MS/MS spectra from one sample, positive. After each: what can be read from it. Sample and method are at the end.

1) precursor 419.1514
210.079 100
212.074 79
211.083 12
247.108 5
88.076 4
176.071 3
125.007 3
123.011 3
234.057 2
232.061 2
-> Composition C14H31N2O8S2+; not identified further. Class: Oxazinanes. Confidence 0.97. Retention time: 1.6 min.

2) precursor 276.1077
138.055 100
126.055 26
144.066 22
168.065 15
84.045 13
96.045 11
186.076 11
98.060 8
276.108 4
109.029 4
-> Assigned ions: 168.065 C8H10NO3+, 144.066 C6H10NO3+, 138.055 C7H8NO2+, 126.055 C6H8NO2+. Composition C11H18NO7+; not identified further. Class: Organooxygen compounds. Confidence 1.00. Retention time: 4.0 min.

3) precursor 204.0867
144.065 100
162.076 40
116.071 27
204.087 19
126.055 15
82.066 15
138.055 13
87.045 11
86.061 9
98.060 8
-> Composition C8H14NO5+; not identified further. May be an in-source fragment. Confidence 1.00. Retention time: 3.6 min.

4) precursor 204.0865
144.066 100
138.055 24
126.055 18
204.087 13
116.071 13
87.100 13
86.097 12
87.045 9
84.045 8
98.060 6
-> Composition C8H14NO5+; not identified further. Confidence 1.00. Retention time: 1.9 min.

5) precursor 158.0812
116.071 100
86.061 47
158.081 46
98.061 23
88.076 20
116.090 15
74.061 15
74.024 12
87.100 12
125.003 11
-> Composition C7H12NO3+; not identified further. Confidence 0.99. Retention time: 3.3 min.

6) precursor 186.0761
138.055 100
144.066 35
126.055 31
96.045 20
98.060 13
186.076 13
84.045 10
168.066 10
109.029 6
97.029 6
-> Composition C8H12NO4+; not identified further. Confidence 1.00. Retention time: 3.3 min.

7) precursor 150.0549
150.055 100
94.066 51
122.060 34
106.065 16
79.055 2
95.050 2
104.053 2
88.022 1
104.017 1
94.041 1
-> Main product ions: 122.060 C7H8NO+, 106.065 C7H8N+, 94.066 C6H8N+, 79.055 C6H7+. Composition C8H8NO2+; not identified further. Class: Pyridines and derivatives. Confidence 1.00. Retention time: 2.4 min.
Structure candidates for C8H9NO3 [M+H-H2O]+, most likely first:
- 30% Pyridoxal, Cc1ncc(CO)c(C=O)c1O
- 70% none of these

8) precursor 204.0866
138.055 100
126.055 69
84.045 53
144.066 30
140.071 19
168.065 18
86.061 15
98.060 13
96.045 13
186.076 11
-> Main product ions: 168.065 C8H10NO3+, 144.066 C6H10NO3+, 140.071 C7H10NO2+, 138.055 C7H8NO2+, 126.055 C6H8NO2+, 84.045 C4H6NO+. Composition C8H14NO5+; not identified further. Confidence 1.00. Retention time: 4.0 min.

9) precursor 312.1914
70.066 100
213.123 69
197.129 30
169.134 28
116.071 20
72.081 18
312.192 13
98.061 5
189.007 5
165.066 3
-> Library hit: Val-pro-pro; C15H25N3O4; [M+H]+; CC(C)C(N)C(=O)N1CCCC1C(=O)N1CCCC1C(=O)O. Compound class: Polypeptides. Retention time: 3.7 min.

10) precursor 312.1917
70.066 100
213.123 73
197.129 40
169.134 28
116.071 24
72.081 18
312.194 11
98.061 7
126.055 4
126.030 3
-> Neutral formula C15H25N3O4 ([M+H]+); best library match Val-pro-pro, SMILES C1CCN(C(=O)C2CCCN2C(=O)C(N)C(C)C)C1C(=O)O. (Polypeptides). Retention time: 4.1 min.

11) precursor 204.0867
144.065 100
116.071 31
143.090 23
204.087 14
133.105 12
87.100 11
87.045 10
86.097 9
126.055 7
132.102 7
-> Main product ions: 144.065 C6H10NO3+, 116.071 C5H10NO2+. Composition C8H14NO5+; not identified further. Confidence 1.00. Retention time: 3.2 min.

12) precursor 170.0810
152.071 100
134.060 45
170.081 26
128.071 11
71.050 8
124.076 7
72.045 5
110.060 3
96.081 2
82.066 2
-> Assigned ions: 152.071 C8H10NO2+, 134.060 C8H8NO+, 128.071 C6H10NO2+, 124.076 C7H10NO+, 72.045 C3H6NO+, 71.050 C4H7O+. Composition C8H12NO3+; not identified further. Class: Pyridines and derivatives. Confidence 1.00. Retention time: 1.7 min.

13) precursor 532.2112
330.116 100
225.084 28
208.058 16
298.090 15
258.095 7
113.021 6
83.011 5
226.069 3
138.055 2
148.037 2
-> No confident match or formula. Retention time: 3.1 min.

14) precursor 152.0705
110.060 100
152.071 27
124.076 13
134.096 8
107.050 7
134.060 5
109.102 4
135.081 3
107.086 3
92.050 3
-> Composition C8H10NO2+; not identified further. Confidence 1.00. Retention time: 3.1 min.

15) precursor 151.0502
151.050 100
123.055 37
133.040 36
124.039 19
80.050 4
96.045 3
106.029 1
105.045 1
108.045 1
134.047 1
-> Ion C7H7N2O2+, likely [M+H]+ of C7H6N2O2; structure open. Confidence 0.88. Retention time: 2.2 min.

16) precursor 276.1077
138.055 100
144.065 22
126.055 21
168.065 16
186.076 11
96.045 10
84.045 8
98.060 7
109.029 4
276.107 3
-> Assigned ions: 144.065 C6H10NO3+, 138.055 C7H8NO2+, 126.055 C6H8NO2+. Composition C11H18NO7+; not identified further. Class: Organooxygen compounds. Confidence 1.00. Retention time: 3.2 min.

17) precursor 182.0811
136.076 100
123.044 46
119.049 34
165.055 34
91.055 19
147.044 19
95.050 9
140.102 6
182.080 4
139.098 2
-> Composition C9H12NO3+; not identified further. Class: Carboxylic acids and derivatives. Confidence 1.00. Retention time: 1.5 min.

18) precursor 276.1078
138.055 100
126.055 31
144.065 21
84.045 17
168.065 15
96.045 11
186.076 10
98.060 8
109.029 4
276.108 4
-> Composition C11H18NO7+; not identified further. Confidence 1.00. Retention time: 3.6 min.

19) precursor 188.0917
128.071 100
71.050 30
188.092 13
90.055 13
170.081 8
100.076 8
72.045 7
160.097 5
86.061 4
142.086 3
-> Ion C8H14NO4+, likely [M+H]+ of C8H13NO4; structure open. Confidence 0.75. Retention time: 2.7 min.

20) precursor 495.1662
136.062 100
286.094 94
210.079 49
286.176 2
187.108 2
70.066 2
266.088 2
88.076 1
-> Not annotated. Retention time: 2.4 min.

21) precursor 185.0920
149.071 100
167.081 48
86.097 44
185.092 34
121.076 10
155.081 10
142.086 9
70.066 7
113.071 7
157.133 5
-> Composition C8H13N2O3+; not identified further. Confidence 0.99. Retention time: 3.1 min.

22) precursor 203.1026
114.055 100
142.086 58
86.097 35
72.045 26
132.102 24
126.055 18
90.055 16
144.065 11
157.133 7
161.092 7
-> Fragment formulas: 142.086 C7H12NO2+, 114.055 C5H8NO2+. Composition C8H15N2O4+; not identified further. Confidence 1.00. Retention time: 2.9 min.
Structure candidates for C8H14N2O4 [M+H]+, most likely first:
- 12% 2-[[(2S)-2-acetamidopropanoyl]amino]propanoic acid, CC(=O)NC(C)C(=O)NC(C)C(=O)O
- 4% 2-(3-acetamidopropanoylamino)propanoic acid, CC(=O)NCCC(=O)NC(C)C(=O)O (in silico)
- 84% none of these

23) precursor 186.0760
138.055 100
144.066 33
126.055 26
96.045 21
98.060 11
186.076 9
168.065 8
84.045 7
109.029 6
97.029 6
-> Composition C8H12NO4+; not identified further. Confidence 1.00. Retention time: 2.9 min.

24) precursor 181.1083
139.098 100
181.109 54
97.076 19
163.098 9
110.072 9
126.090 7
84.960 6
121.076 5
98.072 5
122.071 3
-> Composition C8H13N4O+; not identified further. Confidence 1.00. Retention time: 2.1 min.

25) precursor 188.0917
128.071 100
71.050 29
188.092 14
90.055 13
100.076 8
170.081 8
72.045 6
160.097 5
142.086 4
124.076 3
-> Ion C8H14NO4+, likely [M+H]+ of C8H13NO4; structure open. Confidence 0.75. Retention time: 4.1 min.

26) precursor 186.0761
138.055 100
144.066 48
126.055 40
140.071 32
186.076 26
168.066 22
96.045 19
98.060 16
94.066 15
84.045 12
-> Composition C8H12NO4+; not identified further. Class: Organooxygen compounds. Confidence 1.00. Retention time: 3.7 min.

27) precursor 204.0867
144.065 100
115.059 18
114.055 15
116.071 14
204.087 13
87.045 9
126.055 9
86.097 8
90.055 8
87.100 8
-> Composition C8H14NO5+; not identified further. Confidence 1.00. Retention time: 2.8 min.

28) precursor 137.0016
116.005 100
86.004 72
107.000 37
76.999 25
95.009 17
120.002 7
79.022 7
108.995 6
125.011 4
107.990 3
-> Unassigned. Retention time: 1.5 min.

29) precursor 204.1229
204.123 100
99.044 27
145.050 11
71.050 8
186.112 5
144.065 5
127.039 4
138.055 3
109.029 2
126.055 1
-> Fragment formulas: 145.050 C6H9O4+, 99.044 C5H7O2+, 71.050 C4H7O+. Composition C9H18NO4+; not identified further. Confidence 1.00. Retention time: 1.3 min.

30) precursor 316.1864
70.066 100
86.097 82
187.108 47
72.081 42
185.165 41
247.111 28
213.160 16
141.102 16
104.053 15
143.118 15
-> Fragments: 187.108 C8H15N2O3+, 86.097 C5H12N+, 70.066 C4H8N+. Ion C14H26N3O5+, likely [M+H]+ of C14H25N3O5; structure open. Confidence 0.99. Retention time: 3.7 min.

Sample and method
Organism or sample type: Streptomyces scabies
Acquired on: Q Exactive
Medium: OBA
Genotype: knockout
Extract: methanol
Project: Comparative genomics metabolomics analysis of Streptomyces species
